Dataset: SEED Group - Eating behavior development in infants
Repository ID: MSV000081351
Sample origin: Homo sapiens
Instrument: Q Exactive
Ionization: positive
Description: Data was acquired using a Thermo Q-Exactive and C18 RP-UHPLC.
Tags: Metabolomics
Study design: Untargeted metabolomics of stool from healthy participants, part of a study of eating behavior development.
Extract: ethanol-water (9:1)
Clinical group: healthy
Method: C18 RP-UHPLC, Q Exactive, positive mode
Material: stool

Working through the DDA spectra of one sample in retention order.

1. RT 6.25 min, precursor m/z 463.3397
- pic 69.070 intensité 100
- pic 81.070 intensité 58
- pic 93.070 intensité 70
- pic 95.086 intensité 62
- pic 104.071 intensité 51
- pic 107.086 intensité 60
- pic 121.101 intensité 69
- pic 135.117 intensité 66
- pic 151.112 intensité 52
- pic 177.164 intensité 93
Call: Ion formula C28H47O5+; adduct and structure open. Estimated probability 0.95.
Fragment ions: m/z 177.164 C13H21+; m/z 151.112 C10H15O+; m/z 135.117 C10H15+; m/z 107.086 C8H11+; m/z 95.086 C7H11+; m/z 93.070 C7H9+; m/z 81.070 C6H9+; m/z 69.070 C5H9+

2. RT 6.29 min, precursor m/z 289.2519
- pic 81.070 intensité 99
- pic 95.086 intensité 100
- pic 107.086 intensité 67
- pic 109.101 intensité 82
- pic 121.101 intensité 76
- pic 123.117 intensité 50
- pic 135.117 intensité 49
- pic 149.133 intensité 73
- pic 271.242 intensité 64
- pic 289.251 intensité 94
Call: Ion formula C20H33O+; adduct and structure open. Estimated probability 1.00.
Fragment ions: m/z 289.251 C20H33O+ (precursor); m/z 271.242 C20H31+; m/z 149.133 C11H17+; m/z 135.117 C10H15+; m/z 123.117 C9H15+; m/z 109.101 C8H13+; m/z 107.086 C8H11+; m/z 95.086 C7H11+; m/z 81.070 C6H9+

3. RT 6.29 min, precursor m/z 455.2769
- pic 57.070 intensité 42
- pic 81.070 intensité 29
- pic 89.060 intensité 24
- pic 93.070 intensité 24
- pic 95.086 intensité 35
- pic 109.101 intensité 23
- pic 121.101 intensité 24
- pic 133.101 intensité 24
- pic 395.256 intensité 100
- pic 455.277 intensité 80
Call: Likely formula C26H40O5 ([M+Na]+, ion C26H40NaO5+). Another ion of the same compound would help confirm this. Estimated probability 0.92.
Fragment ions: m/z 455.277 C26H40NaO5+ (precursor); m/z 395.256 C24H36NaO3+; m/z 133.101 C10H13+; m/z 109.101 C8H13+; m/z 95.086 C7H11+; m/z 93.070 C7H9+; m/z 81.070 C6H9+; m/z 57.070 C4H9+

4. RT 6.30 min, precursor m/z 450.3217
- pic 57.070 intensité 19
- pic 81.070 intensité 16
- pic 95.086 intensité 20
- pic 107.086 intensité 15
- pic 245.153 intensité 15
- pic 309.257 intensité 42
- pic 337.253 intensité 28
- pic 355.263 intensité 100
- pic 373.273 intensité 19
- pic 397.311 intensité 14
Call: Likely formula C26H40O5 ([M+NH4]+, ion C26H44NO5+). Estimated probability 0.99.
Fragment ions: m/z 373.273 C24H37O3+; m/z 355.263 C24H35O2+; m/z 337.253 C24H33O+; m/z 309.257 C23H33+; m/z 245.153 C16H21O2+; m/z 107.086 C8H11+; m/z 95.086 C7H11+; m/z 81.070 C6H9+; m/z 57.070 C4H9+

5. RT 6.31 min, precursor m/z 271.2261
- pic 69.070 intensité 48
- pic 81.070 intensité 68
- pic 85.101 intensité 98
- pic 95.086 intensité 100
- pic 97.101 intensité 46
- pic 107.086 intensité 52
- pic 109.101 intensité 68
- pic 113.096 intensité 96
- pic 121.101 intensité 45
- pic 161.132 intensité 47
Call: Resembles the [M+H]+ spectrum of FA 18:1;O2 (m/z 315.2530); the precursor differs by -C2H4O. Ion C16H31O3+, neutral C16H30O3. The link is tentative.
Fragment ions: m/z 113.096 C7H13O+; m/z 109.101 C8H13+; m/z 107.086 C8H11+; m/z 97.101 C7H13+; m/z 95.086 C7H11+; m/z 85.101 C6H13+; m/z 81.070 C6H9+; m/z 69.070 C5H9+

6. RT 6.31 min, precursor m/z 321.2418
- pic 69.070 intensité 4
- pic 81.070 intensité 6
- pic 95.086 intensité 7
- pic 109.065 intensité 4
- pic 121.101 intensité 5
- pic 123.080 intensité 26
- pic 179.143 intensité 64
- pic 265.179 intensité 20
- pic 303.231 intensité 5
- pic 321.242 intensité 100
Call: Ion formula C20H33O3+; adduct and structure open. Estimated probability 1.00.
Fragment ions: m/z 321.242 C20H33O3+ (precursor); m/z 303.231 C20H31O2+; m/z 265.179 C16H25O3+; m/z 179.143 C12H19O+; m/z 123.080 C8H11O+; m/z 109.065 C7H9O+; m/z 95.086 C7H11+; m/z 81.070 C6H9+; m/z 69.070 C5H9+

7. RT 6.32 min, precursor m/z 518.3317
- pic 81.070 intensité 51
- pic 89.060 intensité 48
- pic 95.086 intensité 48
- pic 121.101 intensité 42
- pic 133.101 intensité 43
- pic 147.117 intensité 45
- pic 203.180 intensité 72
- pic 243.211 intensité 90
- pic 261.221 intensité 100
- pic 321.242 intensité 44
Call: Likely formula C26H44O9 ([M+NH4]+, ion C26H48NO9+). Estimated probability 0.93.
Fragment ions: m/z 321.242 C20H33O3+; m/z 261.221 C18H29O+; m/z 243.211 C18H27+; m/z 203.180 C15H23+; m/z 147.117 C11H15+; m/z 133.101 C10H13+; m/z 95.086 C7H11+; m/z 89.060 C4H9O2+; m/z 81.070 C6H9+

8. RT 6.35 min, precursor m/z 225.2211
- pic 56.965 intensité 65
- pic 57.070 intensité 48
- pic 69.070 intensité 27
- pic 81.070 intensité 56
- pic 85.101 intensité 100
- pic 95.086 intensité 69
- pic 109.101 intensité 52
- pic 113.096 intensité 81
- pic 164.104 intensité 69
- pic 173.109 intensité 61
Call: Ion formula C15H29O+; adduct and structure open. Estimated probability 0.94.
Fragment ions: m/z 113.096 C7H13O+; m/z 109.101 C8H13+; m/z 95.086 C7H11+; m/z 85.101 C6H13+; m/z 81.070 C6H9+; m/z 69.070 C5H9+; m/z 57.070 C4H9+
Possible structures for C15H28O [M+H]+ (probability): pentadec-14-en-7-one, C=CCCCCCCC(=O)CCCCCC 0.12; something else 0.88

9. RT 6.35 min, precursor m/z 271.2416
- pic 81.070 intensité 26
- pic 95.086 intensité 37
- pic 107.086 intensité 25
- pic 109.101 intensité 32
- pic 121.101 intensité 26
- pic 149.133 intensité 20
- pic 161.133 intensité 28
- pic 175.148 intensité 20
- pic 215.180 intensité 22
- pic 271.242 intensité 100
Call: Ion formula C20H31+; adduct and structure open. Estimated probability 1.00.
Fragment ions: m/z 271.242 C20H31+ (precursor); m/z 215.180 C16H23+; m/z 175.148 C13H19+; m/z 161.133 C12H17+; m/z 149.133 C11H17+; m/z 109.101 C8H13+; m/z 107.086 C8H11+; m/z 95.086 C7H11+; m/z 81.070 C6H9+

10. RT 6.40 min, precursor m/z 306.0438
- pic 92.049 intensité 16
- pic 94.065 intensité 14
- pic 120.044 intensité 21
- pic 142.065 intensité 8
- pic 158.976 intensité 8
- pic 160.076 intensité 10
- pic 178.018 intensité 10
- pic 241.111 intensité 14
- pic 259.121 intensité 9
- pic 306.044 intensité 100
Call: Likely formula C16H13Cl2NO ([M+H]+, ion C16H14Cl2NO+). Estimated probability 0.91.
Fragment ions: m/z 306.044 C16H14Cl2NO+ (precursor); m/z 160.076 C10H10NO+; m/z 158.976 C7H5Cl2+; m/z 142.065 C10H8N+; m/z 120.044 C7H6NO+; m/z 94.065 C6H8N+; m/z 92.049 C6H6N+

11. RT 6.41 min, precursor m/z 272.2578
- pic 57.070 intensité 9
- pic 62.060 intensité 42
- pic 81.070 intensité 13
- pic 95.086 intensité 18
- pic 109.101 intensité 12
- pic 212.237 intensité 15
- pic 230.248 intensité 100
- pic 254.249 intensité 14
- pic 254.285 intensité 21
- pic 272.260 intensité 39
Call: [M+H]+ of NAE 14:0, C16H33NO2 (rule-based lipid annotation).
Fragment ions: m/z 272.260 C16H34NO2+ (precursor); m/z 254.249 C16H32NO+; m/z 230.248 C14H32NO+; m/z 212.237 C14H30N+; m/z 109.101 C8H13+; m/z 95.086 C7H11+; m/z 81.070 C6H9+; m/z 62.060 C2H8NO+; m/z 57.070 C4H9+

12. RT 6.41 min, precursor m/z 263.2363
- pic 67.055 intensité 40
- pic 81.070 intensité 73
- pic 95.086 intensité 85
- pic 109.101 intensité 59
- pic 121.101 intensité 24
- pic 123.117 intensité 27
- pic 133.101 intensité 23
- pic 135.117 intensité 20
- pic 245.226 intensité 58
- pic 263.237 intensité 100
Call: Ion formula C18H31O+; adduct and structure open. Estimated probability 1.00.
Fragment ions: m/z 263.237 C18H31O+ (precursor); m/z 245.226 C18H29+; m/z 135.117 C10H15+; m/z 133.101 C10H13+; m/z 123.117 C9H15+; m/z 109.101 C8H13+; m/z 95.086 C7H11+; m/z 81.070 C6H9+; m/z 67.055 C5H7+

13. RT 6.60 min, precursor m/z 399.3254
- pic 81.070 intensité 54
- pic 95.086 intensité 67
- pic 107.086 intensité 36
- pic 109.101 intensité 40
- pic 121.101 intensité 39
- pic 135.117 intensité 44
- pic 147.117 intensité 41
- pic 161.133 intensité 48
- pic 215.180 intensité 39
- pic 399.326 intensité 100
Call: Level 3: related to the [M+H-2H2O]+ ion of ChenoDeoxyCholic acid, CC(CCC(=O)O)C1CCC2C3C(O)CC4CC(O)CCC4(C)C3CCC12C, with +C3H6 (+42.0470 Da). Ion formula C27H43O2+. The scaffold is a hypothesis.
Fragment ions: m/z 399.326 C27H43O2+ (precursor); m/z 215.180 C16H23+; m/z 161.133 C12H17+; m/z 147.117 C11H15+; m/z 135.117 C10H15+; m/z 109.101 C8H13+; m/z 107.086 C8H11+; m/z 95.086 C7H11+; m/z 81.070 C6H9+

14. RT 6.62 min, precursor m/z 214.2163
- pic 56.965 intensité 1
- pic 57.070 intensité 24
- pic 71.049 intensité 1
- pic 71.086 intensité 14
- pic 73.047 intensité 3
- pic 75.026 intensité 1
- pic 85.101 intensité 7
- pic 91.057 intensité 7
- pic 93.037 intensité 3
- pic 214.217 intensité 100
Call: Ion formula C13H28NO+; adduct and structure open. Estimated probability 1.00.
Fragment ions: m/z 214.217 C13H28NO+ (precursor); m/z 85.101 C6H13+; m/z 71.086 C5H11+; m/z 71.049 C4H7O+; m/z 57.070 C4H9+

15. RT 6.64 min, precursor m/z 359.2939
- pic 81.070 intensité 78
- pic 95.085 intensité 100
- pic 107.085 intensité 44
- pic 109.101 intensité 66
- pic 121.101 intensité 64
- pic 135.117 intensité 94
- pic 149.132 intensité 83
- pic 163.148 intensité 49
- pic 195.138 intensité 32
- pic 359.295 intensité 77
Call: Ion formula C24H39O2+; adduct and structure open. Likely class: Steroids and steroid derivatives. Estimated probability 1.00.
Fragment ions: m/z 359.295 C24H39O2+ (precursor); m/z 195.138 C12H19O2+; m/z 163.148 C12H19+; m/z 149.132 C11H17+; m/z 135.117 C10H15+; m/z 109.101 C8H13+; m/z 107.085 C8H11+; m/z 95.085 C7H11+; m/z 81.070 C6H9+

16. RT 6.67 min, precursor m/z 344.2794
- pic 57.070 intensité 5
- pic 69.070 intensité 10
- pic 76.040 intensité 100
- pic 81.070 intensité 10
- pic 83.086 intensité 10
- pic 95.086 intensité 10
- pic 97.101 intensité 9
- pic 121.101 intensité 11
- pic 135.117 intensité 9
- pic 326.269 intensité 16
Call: Ion formula C19H38NO4+; adduct and structure open. Likely class: Carboxylic acids and derivatives. Estimated probability 1.00.
Fragment ions: m/z 326.269 C19H36NO3+; m/z 135.117 C10H15+; m/z 97.101 C7H13+; m/z 95.086 C7H11+; m/z 83.086 C6H11+; m/z 81.070 C6H9+; m/z 76.040 C2H6NO2+; m/z 69.070 C5H9+; m/z 57.070 C4H9+

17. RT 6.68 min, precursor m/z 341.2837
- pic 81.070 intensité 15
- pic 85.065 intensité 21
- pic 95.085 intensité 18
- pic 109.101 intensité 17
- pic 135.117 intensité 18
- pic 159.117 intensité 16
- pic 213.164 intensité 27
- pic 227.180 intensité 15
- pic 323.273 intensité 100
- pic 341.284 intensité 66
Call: Ion formula C24H37O+; adduct and structure open. Estimated probability 1.00.
Fragment ions: m/z 341.284 C24H37O+ (precursor); m/z 323.273 C24H35+; m/z 227.180 C17H23+; m/z 213.164 C16H21+; m/z 159.117 C12H15+; m/z 135.117 C10H15+; m/z 109.101 C8H13+; m/z 95.085 C7H11+; m/z 85.065 C5H9O+; m/z 81.070 C6H9+

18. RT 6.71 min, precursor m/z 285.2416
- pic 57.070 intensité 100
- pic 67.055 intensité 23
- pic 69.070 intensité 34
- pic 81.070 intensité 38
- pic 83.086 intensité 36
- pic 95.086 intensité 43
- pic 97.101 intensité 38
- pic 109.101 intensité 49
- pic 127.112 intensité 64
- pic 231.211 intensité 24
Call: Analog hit: FA 18:1 | [M+H]+ | delta +1.9793 | +O -CH2. Ion C17H33O3+, neutral C17H32O3. The link is tentative.
Fragment ions: m/z 127.112 C8H15O+; m/z 109.101 C8H13+; m/z 97.101 C7H13+; m/z 95.086 C7H11+; m/z 83.086 C6H11+; m/z 81.070 C6H9+; m/z 69.070 C5H9+; m/z 67.055 C5H7+; m/z 57.070 C4H9+

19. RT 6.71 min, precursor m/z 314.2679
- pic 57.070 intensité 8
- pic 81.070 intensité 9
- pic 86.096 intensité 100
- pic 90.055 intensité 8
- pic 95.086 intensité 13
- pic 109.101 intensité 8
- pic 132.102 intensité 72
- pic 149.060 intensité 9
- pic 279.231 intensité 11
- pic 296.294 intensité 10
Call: Ion formula C18H36NO3+; adduct and structure open. Estimated probability 1.00.
Fragment ions: m/z 279.231 C18H31O2+; m/z 109.101 C8H13+; m/z 95.086 C7H11+; m/z 81.070 C6H9+; m/z 57.070 C4H9+

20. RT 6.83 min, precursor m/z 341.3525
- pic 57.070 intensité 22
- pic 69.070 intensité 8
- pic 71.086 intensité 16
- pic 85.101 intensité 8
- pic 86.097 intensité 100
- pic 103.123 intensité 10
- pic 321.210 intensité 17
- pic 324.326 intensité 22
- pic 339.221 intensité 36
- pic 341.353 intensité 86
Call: Likely formula C21H44N2O ([M+H]+, ion C21H45N2O+). Estimated probability 0.91.
Fragment ions: m/z 341.353 C21H45N2O+ (precursor); m/z 324.326 C21H42NO+; m/z 103.123 C5H15N2+; m/z 86.097 C5H12N+; m/z 85.101 C6H13+; m/z 71.086 C5H11+; m/z 69.070 C5H9+; m/z 57.070 C4H9+
Possible structures for C21H44N2O [M+H]+ (probability): N-(5-aminopentyl)hexadecanamide, CCCCCCCCCCCCCCCC(=O)NCCCCCN (in silico) 0.11; something else 0.89

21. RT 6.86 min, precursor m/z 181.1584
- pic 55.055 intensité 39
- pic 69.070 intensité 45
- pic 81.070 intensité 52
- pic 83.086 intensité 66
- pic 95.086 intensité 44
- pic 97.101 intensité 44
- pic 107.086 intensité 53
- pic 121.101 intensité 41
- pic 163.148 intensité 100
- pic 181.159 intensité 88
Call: Ion formula C12H21O+; adduct and structure open. Estimated probability 1.00.
Fragment ions: m/z 181.159 C12H21O+ (precursor); m/z 163.148 C12H19+; m/z 107.086 C8H11+; m/z 97.101 C7H13+; m/z 95.086 C7H11+; m/z 83.086 C6H11+; m/z 81.070 C6H9+; m/z 69.070 C5H9+; m/z 55.055 C4H7+

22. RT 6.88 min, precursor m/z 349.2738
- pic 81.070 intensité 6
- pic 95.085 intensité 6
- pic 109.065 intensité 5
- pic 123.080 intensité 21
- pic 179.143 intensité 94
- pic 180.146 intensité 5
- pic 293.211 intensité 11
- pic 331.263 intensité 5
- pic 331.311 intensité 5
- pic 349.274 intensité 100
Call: Likely formula C22H36O3 ([M+H]+, ion C22H37O3+). Estimated probability 0.91.
Fragment ions: m/z 349.274 C22H37O3+ (precursor); m/z 331.263 C22H35O2+; m/z 293.211 C18H29O3+; m/z 179.143 C12H19O+; m/z 123.080 C8H11O+; m/z 109.065 C7H9O+; m/z 95.085 C7H11+; m/z 81.070 C6H9+
Possible structures for C22H36O3 [M+H]+ (probability): 12,15-Epoxy-13,14-dimethyleicosa-10,12,14-trienoic acid, CCCCCc1oc(C=CCCCCCCCCC(=O)O)c(C)c1C 0.53; something else 0.47

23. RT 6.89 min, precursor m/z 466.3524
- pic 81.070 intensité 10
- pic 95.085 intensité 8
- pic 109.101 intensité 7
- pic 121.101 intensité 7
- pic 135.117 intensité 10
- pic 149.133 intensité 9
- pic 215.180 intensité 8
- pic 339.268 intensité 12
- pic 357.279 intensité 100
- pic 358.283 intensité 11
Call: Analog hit: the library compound | CC(CCC(=O)O)C1CCC2C3C(O)CC4CC(OC(=O)CCC(=O)O)CCC4(C)C3CCC12C | [M+NH4]+ | delta -43.9898 | -CO2. Ion C27H48NO5+, neutral C27H44O5. Probably a carboxyl group missing; the site is not known. The scaffold is a hypothesis.
Fragment ions: m/z 357.279 C24H37O2+; m/z 339.268 C24H35O+; m/z 215.180 C16H23+; m/z 149.133 C11H17+; m/z 135.117 C10H15+; m/z 109.101 C8H13+; m/z 95.085 C7H11+; m/z 81.070 C6H9+

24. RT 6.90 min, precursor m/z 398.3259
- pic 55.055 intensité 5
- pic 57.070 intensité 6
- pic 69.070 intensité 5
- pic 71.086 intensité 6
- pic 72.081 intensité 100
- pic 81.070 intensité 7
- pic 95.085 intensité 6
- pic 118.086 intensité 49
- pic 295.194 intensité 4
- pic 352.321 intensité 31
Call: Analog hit: FA 18:2 amide of norvaline | [M+H]+ | delta +18.0106 | +H2O. That gives C23H44NO4+. Likely change: water added: a hydrated form, or a less dehydrated ion of the same compound. The link is tentative.
Fragment ions: m/z 352.321 C22H42NO2+; m/z 118.086 C5H12NO2+; m/z 95.085 C7H11+; m/z 81.070 C6H9+; m/z 72.081 C4H10N+; m/z 71.086 C5H11+; m/z 69.070 C5H9+; m/z 57.070 C4H9+; m/z 55.055 C4H7+

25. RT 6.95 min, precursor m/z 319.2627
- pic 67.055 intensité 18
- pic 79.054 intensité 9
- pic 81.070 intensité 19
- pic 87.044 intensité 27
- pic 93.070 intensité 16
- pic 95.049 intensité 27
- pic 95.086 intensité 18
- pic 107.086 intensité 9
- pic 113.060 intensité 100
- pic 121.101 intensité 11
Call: Ion formula C21H35O2+; adduct and structure open. Estimated probability 1.00.
Fragment ions: m/z 113.060 C6H9O2+; m/z 107.086 C8H11+; m/z 95.086 C7H11+; m/z 95.049 C6H7O+; m/z 93.070 C7H9+; m/z 87.044 C4H7O2+; m/z 81.070 C6H9+; m/z 79.054 C6H7+; m/z 67.055 C5H7+

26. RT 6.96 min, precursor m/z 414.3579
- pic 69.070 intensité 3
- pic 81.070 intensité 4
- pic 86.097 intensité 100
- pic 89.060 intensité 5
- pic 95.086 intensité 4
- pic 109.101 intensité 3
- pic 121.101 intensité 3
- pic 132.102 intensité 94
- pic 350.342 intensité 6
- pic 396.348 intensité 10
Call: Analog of 3-hydroxyhexadecanoyl leucine (CCCCCCCCCCCCCC(O)CC(=O)NC(CC(C)C)C(=O)O); mass difference +28.0313, +C2H4. That gives C24H47NO4 ([M+H]+). Reads as C2H4 more (chain two carbons longer, or two methyls).
Fragment ions: m/z 396.348 C24H46NO3+; m/z 350.342 C23H44NO+; m/z 132.102 C6H14NO2+; m/z 109.101 C8H13+; m/z 95.086 C7H11+; m/z 86.097 C5H12N+; m/z 81.070 C6H9+; m/z 69.070 C5H9+

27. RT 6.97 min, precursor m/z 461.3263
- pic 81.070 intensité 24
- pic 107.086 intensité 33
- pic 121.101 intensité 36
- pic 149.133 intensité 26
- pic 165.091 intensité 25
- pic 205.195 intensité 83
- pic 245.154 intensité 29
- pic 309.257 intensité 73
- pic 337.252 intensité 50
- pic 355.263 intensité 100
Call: Likely formula C28H44O5 ([M+H]+, ion C28H45O5+). Estimated probability 0.80.
Fragment ions: m/z 355.263 C24H35O2+; m/z 309.257 C23H33+; m/z 245.154 C16H21O2+; m/z 205.195 C15H25+; m/z 165.091 C10H13O2+; m/z 149.133 C11H17+; m/z 107.086 C8H11+; m/z 81.070 C6H9+
Possible structures (probability): CC(CCC(=O)OCCOCCO)C1CCC2C3CCC4CC(O)CCC4(C)C3CC(=O)C12C as [M+H-H2O]+ (in silico) 0.12; CCOC(=O)C1CCC2(C)C(CCC3C2CC(=O)C2(C)C(C(C)CCC(=O)OC)CCC32)C1 as [M+H]+ 0.10; CC(CCC(=O)OCC=CCO)C1CCC2C3CCC4CC(O)CCC4(C)C3CC(=O)C12C as [M+H]+ 0.09; CCOC(=O)CCC(C)C1CCC2C3CCC4CC(OC(C)=O)CCC4(C)C3CC(=O)C12C as [M+H]+ 0.03; something else 0.66

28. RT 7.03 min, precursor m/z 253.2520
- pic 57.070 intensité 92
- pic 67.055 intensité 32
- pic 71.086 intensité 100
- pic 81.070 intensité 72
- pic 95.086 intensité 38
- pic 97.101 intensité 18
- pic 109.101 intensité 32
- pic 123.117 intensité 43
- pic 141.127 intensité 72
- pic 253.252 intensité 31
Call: Ion formula C17H33O+; adduct and structure open. Estimated probability 1.00.
Fragment ions: m/z 253.252 C17H33O+ (precursor); m/z 141.127 C9H17O+; m/z 123.117 C9H15+; m/z 109.101 C8H13+; m/z 97.101 C7H13+; m/z 95.086 C7H11+; m/z 81.070 C6H9+; m/z 71.086 C5H11+; m/z 67.055 C5H7+; m/z 57.070 C4H9+

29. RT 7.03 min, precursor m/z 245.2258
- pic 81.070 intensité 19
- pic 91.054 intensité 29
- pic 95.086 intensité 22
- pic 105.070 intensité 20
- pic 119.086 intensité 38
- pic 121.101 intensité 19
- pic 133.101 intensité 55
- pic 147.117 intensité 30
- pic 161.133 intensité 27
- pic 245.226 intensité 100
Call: Ion formula C18H29+; adduct and structure open. Estimated probability 1.00.
Fragment ions: m/z 245.226 C18H29+ (precursor); m/z 161.133 C12H17+; m/z 147.117 C11H15+; m/z 133.101 C10H13+; m/z 119.086 C9H11+; m/z 105.070 C8H9+; m/z 95.086 C7H11+; m/z 91.054 C7H7+; m/z 81.070 C6H9+

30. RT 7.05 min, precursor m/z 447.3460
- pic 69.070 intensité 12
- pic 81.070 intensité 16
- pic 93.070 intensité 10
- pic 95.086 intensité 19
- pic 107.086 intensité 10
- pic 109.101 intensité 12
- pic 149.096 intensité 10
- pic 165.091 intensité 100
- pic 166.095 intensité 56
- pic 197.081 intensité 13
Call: Ion formula C28H47O4+; adduct and structure open. Estimated probability 1.00.
Fragment ions: m/z 197.081 C10H13O4+; m/z 165.091 C10H13O2+; m/z 149.096 C10H13O+; m/z 109.101 C8H13+; m/z 107.086 C8H11+; m/z 95.086 C7H11+; m/z 93.070 C7H9+; m/z 81.070 C6H9+; m/z 69.070 C5H9+

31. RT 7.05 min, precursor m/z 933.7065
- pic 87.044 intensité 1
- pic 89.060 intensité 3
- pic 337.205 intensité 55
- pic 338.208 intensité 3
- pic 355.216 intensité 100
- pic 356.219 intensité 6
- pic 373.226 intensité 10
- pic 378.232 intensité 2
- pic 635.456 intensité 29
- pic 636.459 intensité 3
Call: Not annotated.

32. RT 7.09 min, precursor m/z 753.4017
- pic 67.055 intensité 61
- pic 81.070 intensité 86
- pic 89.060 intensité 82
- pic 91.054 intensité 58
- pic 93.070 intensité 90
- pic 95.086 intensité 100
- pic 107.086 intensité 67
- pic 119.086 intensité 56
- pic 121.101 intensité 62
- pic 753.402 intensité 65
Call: Formula only (level 4): C39H60O14, [M+H]+.
Fragment ions: m/z 753.402 C39H61O14+ (precursor); m/z 119.086 C9H11+; m/z 107.086 C8H11+; m/z 95.086 C7H11+; m/z 93.070 C7H9+; m/z 91.054 C7H7+; m/z 89.060 C4H9O2+; m/z 81.070 C6H9+; m/z 67.055 C5H7+

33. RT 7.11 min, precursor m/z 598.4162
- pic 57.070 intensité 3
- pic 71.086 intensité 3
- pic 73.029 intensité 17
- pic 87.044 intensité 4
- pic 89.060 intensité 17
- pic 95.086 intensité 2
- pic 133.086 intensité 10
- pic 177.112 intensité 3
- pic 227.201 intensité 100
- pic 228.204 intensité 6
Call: Likely formula C29H56O11 ([M+NH4]+, ion C29H60NO11+). Likely class: Carboxylic acids and derivatives. Estimated probability 1.00.
Fragment ions: m/z 227.201 C14H27O2+; m/z 133.086 C6H13O3+; m/z 89.060 C4H9O2+; m/z 73.029 C3H5O2+
Possible structures for C29H56O11 [M+NH4]+ (probability): CCCCCCCCCCCC(=O)OCCOCCOCCOCCOCCOCCOCCOCCC(=O)O 0.30; CCCCCCCCCCCC(=O)OCCOCCOCCOCCOCCOCCOCCOCC(=O)OC 0.23; something else 0.47

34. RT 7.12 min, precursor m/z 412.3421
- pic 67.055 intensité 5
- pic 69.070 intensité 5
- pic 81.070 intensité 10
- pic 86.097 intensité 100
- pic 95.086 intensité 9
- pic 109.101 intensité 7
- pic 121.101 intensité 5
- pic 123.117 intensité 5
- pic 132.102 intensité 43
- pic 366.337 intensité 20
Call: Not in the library, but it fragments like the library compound (CCCCCCCCCCCCCCC(=O)NC(CC(C)C)C(=O)O) offset by +56.0262 = +C3H4O. Ion C24H46NO4+, neutral C24H45NO4. The link is tentative.
Fragment ions: m/z 366.337 C23H44NO2+; m/z 132.102 C6H14NO2+; m/z 123.117 C9H15+; m/z 109.101 C8H13+; m/z 95.086 C7H11+; m/z 86.097 C5H12N+; m/z 81.070 C6H9+; m/z 69.070 C5H9+; m/z 67.055 C5H7+

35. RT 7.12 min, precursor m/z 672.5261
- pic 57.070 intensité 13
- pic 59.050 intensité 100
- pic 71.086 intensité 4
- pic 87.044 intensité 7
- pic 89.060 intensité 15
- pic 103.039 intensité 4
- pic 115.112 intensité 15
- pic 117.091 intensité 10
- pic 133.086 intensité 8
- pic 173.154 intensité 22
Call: Likely formula C34H70O11 ([M+NH4]+, ion C34H74NO11+). Estimated probability 0.97.
Fragment ions: m/z 173.154 C10H21O2+; m/z 133.086 C6H13O3+; m/z 117.091 C6H13O2+; m/z 115.112 C7H15O+; m/z 89.060 C4H9O2+; m/z 87.044 C4H7O2+; m/z 71.086 C5H11+; m/z 59.050 C3H7O+; m/z 57.070 C4H9+
Possible structures for C34H70O11 [M+NH4]+ (probability): CCCCOC(C)COC(C)COC(C)COC(C)COC(C)COC(C)COC(C)COC(C)COC(C)COC(C)CO 0.20; CCCCOCC(C)OCC(C)OCC(C)OCC(C)OCC(C)OCC(C)OCC(C)OCC(C)OCC(C)OCC(C)O (in silico) 0.18; something else 0.62

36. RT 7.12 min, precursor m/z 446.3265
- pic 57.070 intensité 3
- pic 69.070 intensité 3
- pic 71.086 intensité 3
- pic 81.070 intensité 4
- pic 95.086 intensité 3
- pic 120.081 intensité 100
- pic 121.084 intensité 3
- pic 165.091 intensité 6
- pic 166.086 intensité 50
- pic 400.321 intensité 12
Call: Ion formula C27H44NO4+; adduct and structure open. Estimated probability 1.00.
Fragment ions: m/z 400.321 C26H42NO2+; m/z 166.086 C9H12NO2+; m/z 165.091 C10H13O2+; m/z 120.081 C8H10N+

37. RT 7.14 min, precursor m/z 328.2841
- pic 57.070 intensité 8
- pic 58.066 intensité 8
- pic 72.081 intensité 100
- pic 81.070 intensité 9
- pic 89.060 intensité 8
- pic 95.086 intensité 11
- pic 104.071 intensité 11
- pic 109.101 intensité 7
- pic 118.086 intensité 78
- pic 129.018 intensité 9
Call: Likely formula C19H37NO3 ([M+H]+, ion C19H38NO3+). Likely class: Carboxylic acids and derivatives. Estimated probability 0.97.
Fragment ions: m/z 118.086 C5H12NO2+; m/z 109.101 C8H13+; m/z 104.071 C4H10NO2+; m/z 95.086 C7H11+; m/z 81.070 C6H9+; m/z 72.081 C4H10N+; m/z 58.066 C3H8N+; m/z 57.070 C4H9+

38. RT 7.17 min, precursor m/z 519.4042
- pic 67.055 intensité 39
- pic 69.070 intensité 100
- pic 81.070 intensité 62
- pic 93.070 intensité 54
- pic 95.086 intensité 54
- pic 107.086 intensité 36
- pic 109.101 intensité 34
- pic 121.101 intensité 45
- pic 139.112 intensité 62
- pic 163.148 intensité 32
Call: Likely formula C32H54O5 ([M+H]+, ion C32H55O5+). Estimated probability 0.74.
Fragment ions: m/z 163.148 C12H19+; m/z 139.112 C9H15O+; m/z 109.101 C8H13+; m/z 107.086 C8H11+; m/z 95.086 C7H11+; m/z 93.070 C7H9+; m/z 81.070 C6H9+; m/z 69.070 C5H9+; m/z 67.055 C5H7+
